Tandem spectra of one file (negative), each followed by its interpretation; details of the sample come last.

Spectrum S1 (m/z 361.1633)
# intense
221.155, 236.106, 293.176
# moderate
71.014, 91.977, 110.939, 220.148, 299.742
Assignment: The ion is C18H26NaO6-. Another ion of the same compound would help confirm this. Eluted at 9.3 min. Collision energy 27.5.
Annotated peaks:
  236.106: C13H16O4-•
  221.155: C14H21O2- (C4H5NaO4 lost)
  71.014: C3H3O2-

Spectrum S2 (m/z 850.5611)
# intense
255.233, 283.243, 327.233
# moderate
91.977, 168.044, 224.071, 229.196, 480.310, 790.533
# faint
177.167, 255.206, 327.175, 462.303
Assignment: Lipid PC 38:6 (C46H80NO8P, [M+HCOO]-); chains and positions are not fixed. Eluted at 8.5 min. Collision energy 27.5.
Annotated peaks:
  283.243: C21H31-
  255.233: C16H31O2-
  229.196: C17H25-
  168.044: C4H11NO4P-

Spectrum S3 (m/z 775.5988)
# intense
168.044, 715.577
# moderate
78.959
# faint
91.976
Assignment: Lipid SM 36:1;O2 (C41H83N2O6P, [M+HCOO]-); chains and positions are not fixed. Eluted at 10.4 min. Collision energy 27.5.
Annotated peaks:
  715.577: C40H80N2O6P- (C2H4O2 lost)
  168.044: C4H11NO4P-
  78.959: O3P-

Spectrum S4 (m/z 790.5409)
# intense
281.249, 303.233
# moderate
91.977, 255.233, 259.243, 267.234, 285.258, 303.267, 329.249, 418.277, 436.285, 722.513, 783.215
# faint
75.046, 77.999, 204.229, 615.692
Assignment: C45H77NO8P-; most likely C45H78NO8P as [M-H]-. No structure assigned. Class: Glycerophospholipids. Eluted at 10.2 min. Collision energy 27.5.
Annotated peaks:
  722.513: C41H73NO7P- (C4H4O lost)
  329.249: C22H33O2-
  303.233: C20H31O2-
  285.258: C21H33-
  281.249: C18H33O2-
  267.234: C17H31O2-
  259.243: C19H31-
  255.233: C16H31O2-

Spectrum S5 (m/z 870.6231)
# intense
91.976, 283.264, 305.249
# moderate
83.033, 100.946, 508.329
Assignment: C48H89NO10P-; most likely C47H88NO8P as [M+HCOO]-. No structure assigned. Class: Glycerophospholipids. Eluted at 12.5 min. Collision energy 27.5.
Annotated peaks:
  508.329: C28H46NO7-
  305.249: C20H33O2-
  283.264: C18H35O2-

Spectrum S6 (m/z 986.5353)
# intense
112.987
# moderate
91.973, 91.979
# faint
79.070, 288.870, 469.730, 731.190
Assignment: Unassigned. Eluted at 7.7 min. Collision energy 27.5.

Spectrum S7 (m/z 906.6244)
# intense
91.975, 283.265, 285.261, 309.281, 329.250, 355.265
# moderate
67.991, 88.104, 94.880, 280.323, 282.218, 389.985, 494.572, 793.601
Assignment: The ion is C51H89NO10P-. Class: Glycerophospholipids. Eluted at 11.7 min. Collision energy 27.5.
Annotated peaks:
  494.572: C34H72N-
  329.250: C22H33O2-
  309.281: C20H37O2-
  285.261: C21H33-
  283.265: C18H35O2-

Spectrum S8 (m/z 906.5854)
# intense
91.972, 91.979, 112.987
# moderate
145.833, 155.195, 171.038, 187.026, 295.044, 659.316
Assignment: The ion is C48H86NNaO11P-. Another ion of the same compound would help confirm this. Eluted at 10.2 min. Collision energy 27.5.
Annotated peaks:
  187.026: C7H7O6-

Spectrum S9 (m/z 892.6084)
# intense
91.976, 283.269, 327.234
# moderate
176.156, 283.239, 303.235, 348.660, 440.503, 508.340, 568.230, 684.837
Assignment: Lipid PC 40:6 (C48H84NO8P, [M+CH3COO]-); chains and positions are not fixed. Eluted at 10.4 min. Collision energy 27.5.
Annotated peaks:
  568.230: C27H39NO10P-
  508.340: C25H51NO7P-
  303.235: C20H31O2-
  176.156: C13H20-•

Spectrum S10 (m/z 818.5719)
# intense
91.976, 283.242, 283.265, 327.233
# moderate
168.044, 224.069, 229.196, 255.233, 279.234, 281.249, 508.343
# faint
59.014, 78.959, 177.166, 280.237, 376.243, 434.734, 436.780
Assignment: C47H81NO8P-; most likely C47H82NO8P as [M-H]-. No structure assigned. Class: Glycerophospholipids. Eluted at 10.4 min. Collision energy 27.5.
Structure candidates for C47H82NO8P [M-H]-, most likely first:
  CCC=CCC=CCC=CCC=CCC=CCC=CCCC(=O)OC(COC(=O)CCCCCCCCCCCCCCCCC)COP(=O)(O)OCCN(C)C (30%)
  CCC=CCC=CCC=CCC=CCC=CCC=CCCC(=O)OCC(COP(=O)(O)OCCN(C)C)OC(=O)CCCCCCCCCCCCCCCCC (18%)
  not listed (52%)
Annotated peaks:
  283.265: C18H35O2-
  281.249: C18H33O2-
  279.234: C18H31O2-
  255.233: C16H31O2-
  229.196: C17H25-
  224.069: C7H15NO5P-
  168.044: C4H11NO4P-
  59.014: C2H3O2-

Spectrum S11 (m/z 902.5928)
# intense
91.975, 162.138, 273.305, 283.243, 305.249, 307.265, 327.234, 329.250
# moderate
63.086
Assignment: Lipid PC 42:8 (C50H84NO8P, [M+HCOO]-); chains and positions are not fixed. Eluted at 8.8 min. Collision energy 27.5.
Annotated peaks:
  329.250: C22H33O2-
  307.265: C20H35O2-
  305.249: C20H33O2-
  283.243: C21H31-

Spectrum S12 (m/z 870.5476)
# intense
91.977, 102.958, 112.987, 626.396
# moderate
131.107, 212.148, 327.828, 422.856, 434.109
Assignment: The ion is C44H80F3NO10P-. Class: Glycerophospholipids. Another ion of the same compound would help confirm this. Eluted at 10.1 min. Collision energy 27.5.
Annotated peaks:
  112.987: C4HO4-

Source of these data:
Mass spectrometer: Thermo Q Exactive Orbitrap
Run type: pooled QC
This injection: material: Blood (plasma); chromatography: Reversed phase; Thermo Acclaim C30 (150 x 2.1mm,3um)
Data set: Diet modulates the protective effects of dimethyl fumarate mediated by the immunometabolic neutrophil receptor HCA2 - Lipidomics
